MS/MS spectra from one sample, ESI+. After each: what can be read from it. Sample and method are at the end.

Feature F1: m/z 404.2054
s (above 30% of base peak):
105.071 [C8H9+], 121.066 [C8H9O+], 387.180 [C22H27O6+ loss of NH3]
m (10-30%):
147.065 [C6H11O4+], 267.122 [C14H19O5+ loss of C8H11NO], 404.208 [precursor]
w (below 10%):
69.035, 83.051, 85.030, 93.071 [C7H9+], 111.045, 119.050, 129.055 [C6H9O3+], 281.102 [C14H17O6+ loss of C8H13N], 369.169 [C22H25O5+ loss of H2O + NH3]
Assignment: C22H30NO6+; most likely C22H26O6 as [M+NH4]+. No structure assigned. RT = 0.5 min.
Candidates for C22H26O6 [M+NH4]+, with the chance of each: Cc1ccc(C2OC3COC(c4ccc(C)cc4)OC3C(C(O)CO)O2)cc1 47% | Cc1cccc(C2OC3COC(c4cccc(C)c4)OC3C(C(O)CO)O2)c1 6% | Cc1ccccc1C1OC2COC(c3ccccc3C)OC2C(C(O)CO)O1 5% | Cc1ccc(C2OCC(C3OC(c4ccc(C)cc4)OC3C(O)CO)O2)cc1 4% | not listed 38%

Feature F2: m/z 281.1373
s (above 30% of base peak):
107.087, 133.065 [C9H9O+ loss of C6H12O4], 135.081 [C9H11O+ loss of C6H10O4], 281.138 [precursor]
m (10-30%):
69.035, 147.066 [C6H11O4+ loss of C9H10O]
w (below 10%):
57.035, 61.033, 67.054, 71.053, 79.053 [C6H7+], 81.034, 83.049 [C5H7O+ loss of C10H14O4], 85.027 [C4H5O2+ loss of C11H16O3], 91.040, 91.056 [C7H7+ loss of C8H14O5], 98.975, 103.057, 105.071 [C8H9+ loss of C7H12O5], 111.045 [C6H7O2+ loss of C9H14O3], 113.064, 119.086 [C9H11+ loss of C6H10O5], 127.015, 129.055 [C6H9O3+ loss of C9H12O2], 151.076, 158.996, 263.127 [C15H19O4+ loss of H2O], 265.017
Assignment: Ion formula C15H21O5+; adduct and structure open. RT = 0.7 min

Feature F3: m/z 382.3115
s (above 30% of base peak):
239.149 [C10H23O6+ loss of C9H21N], 365.289 [C19H41O6+ loss of NH3]
m (10-30%):
89.059 [C4H9O2+], 133.068, 133.085 [C6H13O3+], 186.129, 232.132
w (below 10%):
57.072, 71.088, 112.922, 119.083, 133.101, 159.118 [C12H15+], 171.101 [C9H15O3+], 171.182, 177.112 [C8H17O4+], 259.228, 347.256, 365.264, 365.315, 367.362
Assignment: C19H44NO6+; most likely C19H40O6 as [M+NH4]+. No structure assigned. Class: Organooxygen compounds. RT = 0.9 min.
Candidates for C19H40O6 [M+NH4]+, with the chance of each: CC(C)CCCCCCOCCOCCOCCOCCOCCO 10% | 3,6,9,12,15-Pentaoxatetracosan-1-ol, CCCCCCCCCOCCOCCOCCOCCOCCO 6% | CCC(C)CCCCCOCCOCCOCCOCCOCCO 6% | not listed 78%

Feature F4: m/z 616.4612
s (above 30% of base peak):
616.461 [precursor]
m (10-30%):
459.278 [C20H43O11+ loss of C10H23N], 599.250, 599.436 [C30H63O11+ loss of NH3]
w (below 10%):
89.060 [C4H9O2+], 99.121, 133.085 [C6H13O3+], 177.112 [C8H17O4+], 185.188, 221.139 [C10H21O5+], 229.212, 274.274 [C16H36NO2+], 309.198, 321.040, 331.129, 353.222, 371.239, 387.186, 387.205, 409.123, 433.155, 465.177, 467.740, 511.377
Assignment: Ion formula C30H66NO11+; adduct and structure open. Class: Organooxygen compounds. RT = 1.1 min

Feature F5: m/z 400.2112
s (above 30% of base peak):
133.065 [C9H9O+], 159.118 [C12H15+], 187.111 [C13H15O+], 233.117 [C14H17O3+ loss of C9H13NO2]
m (10-30%):
88.113, 119.086 [C9H11+], 157.102 [C12H13+], 169.100 [C13H13+], 337.180 [C22H25O3+ loss of CH5NO2], 383.182 [C23H27O5+ loss of NH3], 400.212 [precursor]
w (below 10%):
83.050, 105.070 [C8H9+], 129.072, 144.090, 145.101, 151.077, 339.970
Assignment: C23H30NO5+; most likely C23H26O5 as [M+NH4]+. No structure assigned. RT = 1.1 min

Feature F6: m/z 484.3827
s (above 30% of base peak):
88.113, 484.385 [precursor]
m (10-30%):
133.085 [C6H13O3+], 327.205, 467.357 [C24H51O8+ loss of NH3]
w (below 10%):
85.102 [C6H13+], 88.075, 89.060 [C4H9O2+], 119.087, 177.108, 185.149, 185.188 [C12H25O+], 221.131, 221.147, 229.218, 239.150 [C10H23O6+], 273.252, 283.177 [C12H27O7+], 403.349, 403.368, 413.347, 423.318, 467.375
Assignment: Ion formula C24H54NO8+; adduct and structure open. Class: Organooxygen compounds. RT = 1.1 min

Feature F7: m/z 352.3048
s (above 30% of base peak):
335.279 [C18H39O5+ loss of NH3]
m (10-30%):
133.087, 195.123 [C8H19O5+ loss of C10H23N], 352.305 [precursor]
w (below 10%):
57.071, 74.098, 88.116, 89.061, 133.065, 177.112, 185.154, 293.224, 317.191, 335.155, 335.209, 335.229, 350.249
Assignment: C18H42NO5+; most likely C18H38O5 as [M+NH4]+. No structure assigned. Class: Organooxygen compounds. RT = 1.2 min.
Candidates for C18H38O5 [M+NH4]+, with the chance of each: 2-[2-[2-(2-decoxyethoxy)ethoxy]ethoxy]ethanol, CCCCCCCCCCOCCOCCOCCOCCO 49% | 2-[2-[2-[2-(8-methylnonoxy)ethoxy]ethoxy]ethoxy]ethanol, CC(C)CCCCCCCOCCOCCOCCOCCO 4% | not listed 47%

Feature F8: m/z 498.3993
s (above 30% of base peak):
481.371 [C25H53O8+ loss of NH3], 498.397 [precursor]
m (10-30%):
327.199 [C14H31O8+ loss of C11H25N]
w (below 10%):
85.101, 89.060 [C4H9O2+], 133.086 [C6H13O3+], 177.112 [C8H17O4+], 185.074, 195.120, 199.222, 221.137 [C10H21O5+], 239.156, 243.237, 287.251, 309.197, 347.187, 356.985, 372.984, 481.216, 481.249
Assignment: C25H56NO8+; most likely C25H52O8 as [M+NH4]+. No structure assigned. Class: Organooxygen compounds. RT = 1.4 min.
Candidates for C25H52O8 [M+NH4]+, with the chance of each: CCCCCCCCCCCOCCOCCOCCOCCOCCOCCOCCO 30% | CCCCCCCCCC(C)OCCOCCOCCOCCOCCOCCOCCO (in silico) 6% | not listed 64%

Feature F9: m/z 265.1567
s (above 30% of base peak):
131.085 [C10H11+ loss of C9H10O], 159.080 [C11H11O+ loss of C8H10], 265.158 [precursor]
m (10-30%):
116.064
w (below 10%):
91.055 [C7H7+ loss of C12H14O], 105.069 [C8H9+ loss of C11H12O], 115.053, 121.015, 128.066, 133.066, 145.012, 163.011, 163.023, 193.071
Assignment: C19H21O+; most likely C19H20O as [M+H]+. No structure assigned. RT = 1.5 min

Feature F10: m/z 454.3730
s (above 30% of base peak):
283.172 [C12H27O7+ loss of C11H25N], 437.345 [C23H49O7+ loss of NH3], 454.375 [precursor]
m (10-30%):
89.061 [C4H9O2+], 177.110
w (below 10%):
100.113, 102.122, 133.084, 133.092, 133.101, 141.090 [C8H13O2+], 149.020, 195.122 [C8H19O5+], 221.140, 243.234, 283.195, 287.256, 413.254, 413.276
Assignment: C23H52NO7+; most likely C23H48O7 as [M+NH4]+. No structure assigned. Class: Organooxygen compounds. RT = 1.5 min.
Candidates for C23H48O7 [M+NH4]+, with the chance of each: CCCCCCCCCCCOCCOCCOCCOCCOCCOCCO 39% | CCCCCCCCCC(C)OCCOCCOCCOCCOCCOCCO (in silico) 3% | not listed 58%

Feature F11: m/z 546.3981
s (above 30% of base peak):
529.371 [C29H53O8+ loss of NH3], 546.401 [precursor]
m (10-30%):
403.229 [C20H35O8+ loss of C9H21N]
w (below 10%):
87.045, 89.058, 121.063, 133.087, 147.080 [C10H11O+], 165.089, 177.113, 209.115, 247.207 [C17H27O+], 273.219 [C19H29O+], 291.231 [C19H31O2+], 335.258, 355.285 [C21H39O4+ loss of C8H17NO4], 355.320, 356.291, 357.295, 384.316, 385.330 [C23H45O4+ loss of C6H11NO4], 423.311, 425.163, 426.157, 442.173, 444.166, 529.252
Assignment: C29H56NO8+; most likely C29H52O8 as [M+NH4]+. No structure assigned. Class: Benzene and substituted derivatives. RT = 1.5 min.
Candidates for C29H52O8 [M+NH4]+, with the chance of each: CCCCCCC(C)(C)c1ccc(OCCOCCOCCOCCOCCOCCOCCO)cc1 31% | CCCCCCCCCc1ccc(OCCOCCOCCOCCOCCOCCOCCO)cc1 15% | CCC(C)CCC(CC)c1ccc(OCCOCCOCCOCCOCCOCCOCCO)cc1 5% | CC(C)CCCCCCc1ccc(OCCOCCOCCOCCOCCOCCOCCO)cc1 4% | not listed 45%

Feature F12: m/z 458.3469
s (above 30% of base peak):
315.181 [C16H27O6+ loss of C9H21N], 441.321 [C25H45O6+ loss of NH3], 458.345 [precursor]
m (10-30%):
247.208, 291.232
w (below 10%):
71.085, 89.061, 119.085, 121.067, 133.086, 165.089, 177.108, 209.117 [C12H17O3+], 441.216
Assignment: C25H48NO6+; most likely C25H44O6 as [M+NH4]+. No structure assigned. Class: Benzene and substituted derivatives. RT = 1.5 min.
Candidates for C25H44O6 [M+NH4]+, with the chance of each: CCCCCCC(C)(C)c1ccc(OCCOCCOCCOCCOCCO)cc1 50% | CCCCCCCCCc1ccc(OCCOCCOCCOCCOCCO)cc1 6% | CCC(C)CCC(CC)c1ccc(OCCOCCOCCOCCOCCO)cc1 4% | CCCCCC(C)(CC)c1ccc(OCCOCCOCCOCCOCCO)cc1 4% | not listed 36%

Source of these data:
Species: Homo sapiens
Study design: Human vitreous was collected during surgery from patients with different eye diseases and profiled for amino acids and lipids. The design compares diagnosis groups: epiretinal membrane, proliferative diabetic retinopathy and retinal detachment. No treatments were applied.
Method: positive mode
Material: vitreous body
Clinical group: retinal detachment
Study: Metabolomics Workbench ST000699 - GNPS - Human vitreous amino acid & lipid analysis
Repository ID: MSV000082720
